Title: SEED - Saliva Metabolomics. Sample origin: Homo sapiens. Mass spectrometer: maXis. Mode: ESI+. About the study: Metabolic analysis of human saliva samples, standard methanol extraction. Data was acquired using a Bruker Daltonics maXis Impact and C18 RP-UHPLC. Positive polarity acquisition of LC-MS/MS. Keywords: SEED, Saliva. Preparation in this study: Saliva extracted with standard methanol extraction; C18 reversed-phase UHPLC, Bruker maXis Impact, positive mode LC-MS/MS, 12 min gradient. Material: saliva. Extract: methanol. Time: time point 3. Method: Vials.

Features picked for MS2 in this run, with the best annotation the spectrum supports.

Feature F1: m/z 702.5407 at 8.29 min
+ up to 5%: 81.0696; 86.0951; 95.0864; 121.1027; 123.1178; 125.0020; 155.0112; 185.0778; 265.2549; 308.2979; 311.2574; 314.2763; 341.2908; 365.2669; 392.2925; 561.5144; 562.5253; 563.5454; 603.5413; 605.5457. ++ 5 to 20%: 266.2859 [C18H36N+]; 279.2704 [C19H35O+]; 313.2740 [C19H37O3+]; 337.2722 [C21H37O3+]; 340.2927; 364.2607. ++++ over 50%: 184.0735 [C5H15NO4P+]; 339.2892 [C21H39O3+].
Call: Composition C39H77NO7P+; not identified further. Likely class: Glycerophospholipids.

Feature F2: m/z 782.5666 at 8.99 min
+ up to 5%: 86.0970; 125.0004; 185.0772; 578.5242; 597.4854; 721.4769; 724.4960; 780.5500. ++ 5 to 20%: 577.5195; 599.4996; 600.5020; 723.4926 [C39H73NaO8P+ loss of C3H9N]; 782.5646 [C42H82NNaO8P+ (precursor)]. +++ 20 to 50%: 146.9820 [C2H5NaO4P+]. ++++ over 50%: 184.0738.
Call: Composition C42H82NNaO8P+; not identified further. Likely class: Glycerophospholipids.

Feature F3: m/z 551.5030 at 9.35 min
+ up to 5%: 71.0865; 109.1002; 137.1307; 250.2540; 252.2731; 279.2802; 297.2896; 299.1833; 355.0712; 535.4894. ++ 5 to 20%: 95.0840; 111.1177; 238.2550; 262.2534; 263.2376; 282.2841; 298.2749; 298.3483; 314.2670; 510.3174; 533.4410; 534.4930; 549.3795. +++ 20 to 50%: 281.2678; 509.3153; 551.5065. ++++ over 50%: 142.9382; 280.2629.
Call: No annotation.
